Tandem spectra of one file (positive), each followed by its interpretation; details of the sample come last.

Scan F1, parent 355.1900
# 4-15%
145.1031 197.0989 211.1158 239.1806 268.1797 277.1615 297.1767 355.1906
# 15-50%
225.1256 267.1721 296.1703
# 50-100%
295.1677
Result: Ion formula C22H27O4+; adduct and structure open. Confidence 1.00. RT 341 s.
Assigned peaks: 225.1256 C16H17O+ loss of C6H10O3 | 239.1806 C18H23+ loss of C4H4O4 | 267.1721 C19H23O+ loss of C3H4O3 | 295.1677 C20H23O2+ loss of C2H4O2 | 355.1906 precursor

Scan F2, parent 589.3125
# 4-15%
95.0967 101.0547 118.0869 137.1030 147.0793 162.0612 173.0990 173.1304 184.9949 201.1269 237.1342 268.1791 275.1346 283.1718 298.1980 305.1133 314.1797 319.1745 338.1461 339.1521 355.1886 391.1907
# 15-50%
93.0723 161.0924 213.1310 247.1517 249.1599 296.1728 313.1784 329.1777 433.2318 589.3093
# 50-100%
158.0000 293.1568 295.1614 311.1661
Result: Unknown. RT 349 s.

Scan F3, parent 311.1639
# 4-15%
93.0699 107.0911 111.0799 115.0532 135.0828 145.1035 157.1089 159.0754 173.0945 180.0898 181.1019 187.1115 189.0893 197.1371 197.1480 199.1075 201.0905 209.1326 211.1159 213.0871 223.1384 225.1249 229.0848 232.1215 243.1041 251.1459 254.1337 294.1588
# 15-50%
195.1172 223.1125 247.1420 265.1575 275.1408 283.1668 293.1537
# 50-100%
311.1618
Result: Ion formula C20H23O3+; adduct and structure open. Possibly formed in the source. Confidence 0.95. RT 351 s.
Assigned peaks: 93.0699 C7H9+ | 111.0799 C7H11O+ | 115.0532 C9H7+ loss of C11H16O3 | 173.0945 C12H13O+ loss of C8H10O2 | 181.1019 C14H13+ loss of C6H10O3 | 187.1115 C13H15O+ loss of C7H8O2 | 189.0893 C12H13O2+ loss of C8H10O | 195.1172 C15H15+ loss of C5H8O3 | 201.0905 C13H13O2+ loss of C7H10O | 209.1326 C16H17+ loss of C4H6O3 | 223.1125 C16H15O+ loss of C4H8O2 | 225.1249 C16H17O+ loss of C4H6O2 | 229.0848 C14H13O3+ loss of C6H10 | 265.1575 C19H21O+ loss of CH2O2 | 275.1408 C20H19O+ loss of 2 H2O | 283.1668 C19H23O2+ loss of CO | 293.1537 C20H21O2+ loss of H2O | 311.1618 precursor

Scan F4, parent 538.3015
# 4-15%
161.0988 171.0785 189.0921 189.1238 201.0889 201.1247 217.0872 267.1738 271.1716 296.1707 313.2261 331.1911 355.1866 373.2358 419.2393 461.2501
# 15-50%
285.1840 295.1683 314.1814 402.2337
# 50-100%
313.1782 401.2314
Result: C28H44NO9+; most likely C28H40O9 as [M+NH4]+. No structure assigned. Class: Prenol lipids. Confidence 0.99. RT 352 s.
Assigned peaks: 171.0785 C12H11O+ | 189.0921 C12H13O2+ | 201.0889 C13H13O2+ | 201.1247 C14H17O+ | 217.0872 C13H13O3+ | 267.1738 C19H23O+ | 271.1716 C18H23O2+ | 285.1840 C19H25O2+ | 295.1683 C20H23O2+ | 313.1782 C20H25O3+ | 331.1911 C20H27O4+ | 373.2358 C23H33O4+ loss of C5H11NO5 | 401.2314 C24H33O5+ loss of C4H11NO4 | 419.2393 C24H35O6+ loss of C4H9NO3 | 461.2501 C26H37O7+ loss of C2H7NO2

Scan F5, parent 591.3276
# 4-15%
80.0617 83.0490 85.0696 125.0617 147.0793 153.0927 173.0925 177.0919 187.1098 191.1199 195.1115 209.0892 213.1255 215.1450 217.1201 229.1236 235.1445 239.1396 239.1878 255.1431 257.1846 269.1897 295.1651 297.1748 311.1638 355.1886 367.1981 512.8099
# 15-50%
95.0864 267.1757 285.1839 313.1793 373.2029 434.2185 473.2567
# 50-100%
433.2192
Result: Ion formula C31H47N2O9+; adduct and structure open. Another ion of the same compound would help confirm this. Confidence 0.96. RT 355 s.
Assigned peaks: 83.0490 C5H7O+ | 95.0864 C7H11+ | 147.0793 C10H11O+ | 173.0925 C7H13N2O3+ | 177.0919 C11H13O2+ | 187.1098 C13H15O+ | 195.1115 C10H15N2O2+ | 215.1450 C15H19O+ | 229.1236 C15H17O2+ | 235.1445 C13H19N2O2+ | 239.1396 C12H19N2O3+ | 255.1431 C10H23O7+ | 257.1846 C13H25N2O3+ | 267.1757 C19H23O+ | 269.1897 C19H25O+ | 285.1839 C19H25O2+ | 295.1651 C15H23N2O4+ | 311.1638 C20H23O3+ | 313.1793 C20H25O3+ | 373.2029 C22H29O5+ | 434.2185 C23H32NO7+ loss of C8H15NO2 | 473.2567 C27H37O7+ loss of C4H10N2O2

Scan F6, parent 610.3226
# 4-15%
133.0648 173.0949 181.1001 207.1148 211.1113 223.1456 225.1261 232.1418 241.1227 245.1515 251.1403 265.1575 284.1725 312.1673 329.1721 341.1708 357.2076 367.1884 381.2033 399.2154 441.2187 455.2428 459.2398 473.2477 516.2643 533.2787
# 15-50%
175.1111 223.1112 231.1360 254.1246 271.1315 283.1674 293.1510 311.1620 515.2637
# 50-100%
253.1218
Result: C31H48NO11+; most likely C31H44O11 as [M+NH4]+. No structure assigned. Confidence 0.95. RT 358 s.
Assigned peaks: 133.0648 C9H9O+ | 173.0949 C12H13O+ | 175.1111 C12H15O+ | 181.1001 C14H13+ | 207.1148 C16H15+ | 211.1113 C15H15O+ | 223.1112 C16H15O+ | 223.1456 C17H19+ | 225.1261 C16H17O+ | 231.1360 C15H19O2+ | 241.1227 C16H17O2+ | 245.1515 C16H21O2+ | 251.1403 C18H19O+ | 253.1218 C17H17O2+ | 265.1575 C19H21O+ | 271.1315 C17H19O3+ | 283.1674 C19H23O2+ | 293.1510 C20H21O2+ | 311.1620 C20H23O3+ | 329.1721 C20H25O4+ | 341.1708 C21H25O4+ | 399.2154 C24H31O5+ | 455.2428 C20H39O11+ loss of C11H9N | 459.2398 C26H35O7+ loss of C5H13NO4 | 473.2477 C27H37O7+ loss of C4H11NO4 | 515.2637 C29H39O8+ loss of C2H9NO3 | 533.2787 C29H41O9+ loss of C2H7NO2

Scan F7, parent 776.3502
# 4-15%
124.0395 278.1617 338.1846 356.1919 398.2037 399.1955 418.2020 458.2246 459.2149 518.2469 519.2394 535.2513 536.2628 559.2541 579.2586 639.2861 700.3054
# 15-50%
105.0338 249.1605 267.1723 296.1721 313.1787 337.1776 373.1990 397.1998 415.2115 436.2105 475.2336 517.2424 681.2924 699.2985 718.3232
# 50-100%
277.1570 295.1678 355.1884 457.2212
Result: C39H54NO15+; most likely C39H50O15 as [M+NH4]+. No structure assigned. Confidence 0.99. RT 362 s.
Assigned peaks: 105.0338 C7H5O+ | 249.1605 C19H21+ | 267.1723 C19H23O+ | 277.1570 C20H21O+ | 295.1678 C20H23O2+ | 313.1787 C20H25O3+ | 337.1776 C22H25O3+ | 355.1884 C22H27O4+ | 373.1990 C22H29O5+ | 397.1998 C24H29O5+ | 399.1955 C27H27O3+ | 415.2115 C24H31O6+ | 436.2105 C26H30NO5+ | 457.2212 C26H33O7+ | 459.2149 C29H31O5+ | 535.2513 C28H39O10+ | 681.2924 C37H45O12+ loss of C2H9NO3 | 699.2985 C37H47O13+ loss of C2H7NO2

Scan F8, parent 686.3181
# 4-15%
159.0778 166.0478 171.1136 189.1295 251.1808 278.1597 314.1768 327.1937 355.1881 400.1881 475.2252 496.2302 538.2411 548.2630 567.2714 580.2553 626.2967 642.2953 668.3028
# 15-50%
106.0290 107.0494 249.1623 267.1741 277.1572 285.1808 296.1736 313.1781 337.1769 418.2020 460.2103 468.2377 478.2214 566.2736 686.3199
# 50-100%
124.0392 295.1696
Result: C36H48NO12+; most likely C36H47NO12 as [M+H]+. No structure assigned. Confidence 0.98. RT 364 s.
Assigned peaks: 106.0290 C6H4NO+ | 107.0494 C7H7O+ | 124.0392 C6H6NO2+ | 166.0478 C8H8NO3+ | 249.1623 C19H21+ | 251.1808 C19H23+ | 267.1741 C19H23O+ | 277.1572 C20H21O+ | 295.1696 C20H23O2+ | 313.1781 C20H25O3+ | 327.1937 C21H27O3+ | 337.1769 C22H25O3+ | 355.1881 C22H27O4+ | 400.1881 C26H26NO3+ | 460.2103 C28H30NO5+ | 475.2252 C33H31O3+ | 478.2214 C28H32NO6+ | 496.2302 C28H34NO7+ loss of C8H14O5 | 538.2411 C30H36NO8+ loss of C6H12O4 | 566.2736 C32H40NO8+ loss of C4H8O4 | 580.2553 C32H38NO9+ loss of C4H10O3 | 626.2967 C34H44NO10+ loss of C2H4O2 | 642.2953 C34H44NO11+ loss of C2H4O | 668.3028 C36H46NO11+ loss of H2O | 686.3199 precursor

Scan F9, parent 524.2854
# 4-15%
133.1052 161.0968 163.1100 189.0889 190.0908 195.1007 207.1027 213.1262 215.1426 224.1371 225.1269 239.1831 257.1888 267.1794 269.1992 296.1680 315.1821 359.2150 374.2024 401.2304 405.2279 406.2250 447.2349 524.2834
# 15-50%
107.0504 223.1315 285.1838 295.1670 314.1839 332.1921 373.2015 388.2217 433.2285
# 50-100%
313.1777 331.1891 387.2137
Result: C27H42NO9+; most likely C27H38O9 as [M+NH4]+. No structure assigned. Confidence 0.98. RT 365 s.
Assigned peaks: 107.0504 C7H7O+ | 161.0968 C11H13O+ | 163.1100 C11H15O+ | 189.0889 C12H13O2+ | 195.1007 C11H15O3+ | 207.1027 C12H15O3+ | 213.1262 C15H17O+ | 215.1426 C15H19O+ | 223.1315 C13H19O3+ | 225.1269 C16H17O+ | 257.1888 C18H25O+ | 267.1794 C12H27O6+ | 285.1838 C19H25O2+ | 313.1777 C20H25O3+ | 331.1891 C20H27O4+ loss of C7H15NO5 | 373.2015 C22H29O5+ loss of C5H13NO4 | 387.2137 C23H31O5+ loss of C4H11NO4 | 401.2304 C24H33O5+ loss of C3H9NO4 | 405.2279 C23H33O6+ loss of C4H9NO3 | 406.2250 C22H32NO6+ loss of C5H10O3 | 447.2349 C25H35O7+ loss of C2H7NO2 | 524.2834 precursor

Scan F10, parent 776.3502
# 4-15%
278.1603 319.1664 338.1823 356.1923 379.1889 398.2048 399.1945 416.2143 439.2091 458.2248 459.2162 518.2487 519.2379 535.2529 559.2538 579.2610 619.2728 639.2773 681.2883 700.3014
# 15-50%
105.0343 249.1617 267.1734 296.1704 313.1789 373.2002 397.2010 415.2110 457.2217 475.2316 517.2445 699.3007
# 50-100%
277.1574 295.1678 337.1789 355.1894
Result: C39H54NO15+; most likely C39H50O15 as [M+NH4]+. No structure assigned. Confidence 0.99. RT 366 s.
Assigned peaks: 105.0343 C7H5O+ | 249.1617 C19H21+ | 267.1734 C19H23O+ | 277.1574 C20H21O+ | 295.1678 C20H23O2+ | 313.1789 C20H25O3+ | 319.1664 C22H23O2+ | 337.1789 C22H25O3+ | 355.1894 C22H27O4+ | 373.2002 C22H29O5+ | 379.1889 C24H27O4+ | 397.2010 C24H29O5+ | 399.1945 C27H27O3+ | 415.2110 C24H31O6+ | 439.2091 C26H31O6+ | 475.2316 C26H35O8+ | 619.2728 C32H43O12+ loss of C7H11NO3 | 639.2773 C35H43O11+ loss of C4H11NO4 | 681.2883 C37H45O12+ loss of C2H9NO3 | 699.3007 C37H47O13+ loss of C2H7NO2

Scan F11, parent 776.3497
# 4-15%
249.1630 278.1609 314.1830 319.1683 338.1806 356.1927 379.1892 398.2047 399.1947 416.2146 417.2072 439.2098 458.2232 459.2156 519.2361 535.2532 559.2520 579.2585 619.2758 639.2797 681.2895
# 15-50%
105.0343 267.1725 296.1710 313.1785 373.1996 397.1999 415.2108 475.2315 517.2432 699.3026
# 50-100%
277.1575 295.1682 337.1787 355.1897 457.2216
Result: C39H54NO15+; most likely C39H50O15 as [M+NH4]+. No structure assigned. Confidence 0.99. RT 368 s.
Assigned peaks: 105.0343 C7H5O+ | 249.1630 C19H21+ | 267.1725 C19H23O+ | 277.1575 C20H21O+ | 295.1682 C20H23O2+ | 313.1785 C20H25O3+ | 319.1683 C22H23O2+ | 337.1787 C22H25O3+ | 355.1897 C22H27O4+ | 373.1996 C22H29O5+ | 379.1892 C24H27O4+ | 397.1999 C24H29O5+ | 399.1947 C27H27O3+ | 415.2108 C24H31O6+ | 439.2098 C26H31O6+ | 459.2156 C29H31O5+ | 475.2315 C26H35O8+ | 519.2361 C31H35O7+ | 619.2758 C32H43O12+ loss of C7H11NO3 | 639.2797 C35H43O11+ loss of C4H11NO4 | 681.2895 C37H45O12+ loss of C2H9NO3 | 699.3026 C37H47O13+ loss of C2H7NO2

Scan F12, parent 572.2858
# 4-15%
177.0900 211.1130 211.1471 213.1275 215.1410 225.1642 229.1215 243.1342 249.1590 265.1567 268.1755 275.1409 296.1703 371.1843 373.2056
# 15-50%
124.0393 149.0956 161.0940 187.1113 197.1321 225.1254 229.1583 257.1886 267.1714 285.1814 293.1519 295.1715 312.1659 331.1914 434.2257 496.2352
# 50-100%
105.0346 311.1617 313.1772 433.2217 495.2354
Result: Ion formula C31H42NO9+; adduct and structure open. Confidence 1.00. RT 369 s.
Assigned peaks: 105.0346 C7H5O+ | 149.0956 C10H13O+ | 161.0940 C11H13O+ | 177.0900 C11H13O2+ | 187.1113 C13H15O+ | 197.1321 C15H17+ | 211.1130 C15H15O+ | 211.1471 C16H19+ | 213.1275 C15H17O+ | 215.1410 C15H19O+ | 225.1254 C16H17O+ | 225.1642 C17H21+ | 229.1215 C15H17O2+ | 229.1583 C16H21O+ | 257.1886 C18H25O+ | 265.1567 C19H21O+ | 267.1714 C19H23O+ | 275.1409 C20H19O+ | 285.1814 C19H25O2+ | 293.1519 C20H21O2+ | 296.1703 C12H26NO7+ | 311.1617 C20H23O3+ | 313.1772 C20H25O3+ | 331.1914 C20H27O4+ | 371.1843 C22H27O5+ | 433.2217 C24H33O7+ loss of C7H9NO2 | 495.2354 C29H35O7+ loss of C2H7NO2 | 496.2352 C28H34NO7+ loss of C3H8O2

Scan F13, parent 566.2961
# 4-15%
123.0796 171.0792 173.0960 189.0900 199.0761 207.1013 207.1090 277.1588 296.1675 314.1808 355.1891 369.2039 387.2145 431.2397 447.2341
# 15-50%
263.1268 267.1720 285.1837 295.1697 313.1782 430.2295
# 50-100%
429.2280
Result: C29H44NO10+; most likely C29H40O10 as [M+NH4]+. No structure assigned. Class: Prenol lipids. Confidence 0.99. RT 371 s.
Assigned peaks: 123.0796 C8H11O+ | 171.0792 C12H11O+ | 173.0960 C12H13O+ | 189.0900 C12H13O2+ | 199.0761 C13H11O2+ | 207.1013 C12H15O3+ | 263.1268 C15H19O4+ | 267.1720 C19H23O+ | 277.1588 C20H21O+ | 285.1837 C19H25O2+ | 295.1697 C20H23O2+ | 296.1675 C12H26NO7+ | 313.1782 C20H25O3+ | 355.1891 C22H27O4+ | 369.2039 C23H29O4+ loss of C6H15NO6 | 387.2145 C23H31O5+ loss of C6H13NO5 | 429.2280 C25H33O6+ loss of C4H11NO4 | 431.2397 C25H35O6+ loss of C4H9NO4 | 447.2341 C25H35O7+ loss of C4H9NO3

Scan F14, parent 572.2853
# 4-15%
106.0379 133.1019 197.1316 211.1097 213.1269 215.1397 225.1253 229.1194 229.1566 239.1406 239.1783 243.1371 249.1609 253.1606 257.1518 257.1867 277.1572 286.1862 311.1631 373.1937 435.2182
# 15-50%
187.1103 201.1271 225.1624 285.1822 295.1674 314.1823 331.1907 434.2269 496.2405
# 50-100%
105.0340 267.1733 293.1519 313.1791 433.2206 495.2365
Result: C31H42NO9+; most likely C31H38O9 as [M+NH4]+. No structure assigned. Confidence 0.99. RT 373 s.
Assigned peaks: 105.0340 C7H5O+ | 133.1019 C10H13+ | 187.1103 C13H15O+ | 197.1316 C15H17+ | 201.1271 C14H17O+ | 211.1097 C15H15O+ | 213.1269 C15H17O+ | 225.1253 C16H17O+ | 225.1624 C17H21+ | 229.1194 C15H17O2+ | 229.1566 C16H21O+ | 239.1406 C17H19O+ | 239.1783 C18H23+ | 243.1371 C16H19O2+ | 249.1609 C19H21+ | 253.1606 C18H21O+ | 257.1518 C17H21O2+ | 257.1867 C18H25O+ | 267.1733 C19H23O+ | 277.1572 C20H21O+ | 285.1822 C19H25O2+ | 293.1519 C20H21O2+ | 295.1674 C20H23O2+ | 311.1631 C20H23O3+ | 313.1791 C20H25O3+ | 331.1907 C20H27O4+ | 433.2206 C24H33O7+ loss of C7H9NO2 | 435.2182 C27H31O5+ loss of C4H11NO4 | 495.2365 C29H35O7+ loss of C2H7NO2

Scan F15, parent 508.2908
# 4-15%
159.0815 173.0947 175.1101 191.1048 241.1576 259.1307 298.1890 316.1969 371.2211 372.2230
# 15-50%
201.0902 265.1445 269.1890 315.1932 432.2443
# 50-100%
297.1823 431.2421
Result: C27H42NO8+; most likely C27H38O8 as [M+NH4]+. No structure assigned. Class: Prenol lipids. Confidence 0.99. RT 374 s.
Assigned peaks: 159.0815 C11H11O+ | 173.0947 C12H13O+ | 175.1101 C12H15O+ | 191.1048 C12H15O2+ | 201.0902 C13H13O2+ | 241.1576 C17H21O+ | 259.1307 C16H19O3+ | 265.1445 C15H21O4+ | 269.1890 C19H25O+ | 297.1823 C20H25O2+ | 315.1932 C20H27O3+ loss of C7H15NO5 | 371.2211 C23H31O4+ loss of C4H11NO4 | 431.2421 C25H35O6+ loss of C2H7NO2

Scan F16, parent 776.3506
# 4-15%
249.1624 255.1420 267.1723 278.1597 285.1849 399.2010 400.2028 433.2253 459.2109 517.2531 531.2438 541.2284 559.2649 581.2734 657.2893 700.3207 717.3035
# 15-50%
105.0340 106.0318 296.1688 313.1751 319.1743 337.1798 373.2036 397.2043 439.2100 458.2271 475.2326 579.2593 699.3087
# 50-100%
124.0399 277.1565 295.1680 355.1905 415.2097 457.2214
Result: Ion formula C39H54NO15+; adduct and structure open. Confidence 0.99. RT 374 s.
Assigned peaks: 105.0340 C7H5O+ | 249.1624 C19H21+ | 255.1420 C10H23O7+ | 267.1723 C19H23O+ | 277.1565 C20H21O+ | 285.1849 C19H25O2+ | 295.1680 C20H23O2+ | 319.1743 C15H27O7+ | 337.1798 C22H25O3+ | 355.1905 C22H27O4+ | 399.2010 C20H31O8+ | 400.2028 C30H26N+ | 439.2100 C26H31O6+ | 457.2214 C26H33O7+ | 531.2438 C25H39O12+ | 541.2284 C26H37O12+ | 559.2649 C23H43O15+ | 657.2893 C35H45O12+ loss of C4H9NO3 | 700.3207 C33H50NO15+ loss of C6H4 | 717.3035 C37H49O14+ loss of C2H5NO

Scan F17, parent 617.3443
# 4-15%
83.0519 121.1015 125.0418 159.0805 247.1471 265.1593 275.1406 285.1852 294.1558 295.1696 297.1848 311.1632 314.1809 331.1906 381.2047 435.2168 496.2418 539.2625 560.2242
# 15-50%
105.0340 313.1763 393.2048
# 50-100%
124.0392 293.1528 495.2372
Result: Unknown. RT 375 s.

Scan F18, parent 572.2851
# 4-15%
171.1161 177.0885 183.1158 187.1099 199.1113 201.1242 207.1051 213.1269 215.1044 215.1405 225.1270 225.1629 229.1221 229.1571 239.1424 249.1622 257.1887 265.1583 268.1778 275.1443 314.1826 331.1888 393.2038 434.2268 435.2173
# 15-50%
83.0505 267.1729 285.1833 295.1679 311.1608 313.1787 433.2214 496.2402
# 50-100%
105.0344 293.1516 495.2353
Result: C31H42NO9+; most likely C31H38O9 as [M+NH4]+. No structure assigned. Confidence 0.98. RT 375 s.
Assigned peaks: 83.0505 C5H7O+ | 105.0344 C7H5O+ | 171.1161 C13H15+ | 183.1158 C14H15+ | 187.1099 C13H15O+ | 199.1113 C14H15O+ | 213.1269 C15H17O+ | 215.1044 C14H15O2+ | 215.1405 C15H19O+ | 225.1270 C16H17O+ | 225.1629 C17H21+ | 229.1221 C15H17O2+ | 229.1571 C16H21O+ | 239.1424 C17H19O+ | 249.1622 C19H21+ | 257.1887 C18H25O+ | 265.1583 C19H21O+ | 267.1729 C19H23O+ | 275.1443 C20H19O+ | 285.1833 C19H25O2+ | 293.1516 C20H21O2+ | 295.1679 C20H23O2+ | 311.1608 C20H23O3+ | 313.1787 C20H25O3+ | 331.1888 C20H27O4+ | 393.2038 C25H29O4+ loss of C6H13NO5 | 433.2214 C24H33O7+ loss of C7H9NO2 | 435.2173 C27H31O5+ loss of C4H11NO4 | 495.2353 C29H35O7+ loss of C2H7NO2

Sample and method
Instrument: Maxis II q-TOF
Preparation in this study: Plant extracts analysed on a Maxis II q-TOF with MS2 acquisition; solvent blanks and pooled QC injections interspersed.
Run type: pooled QC
Dataset: Various plant parts
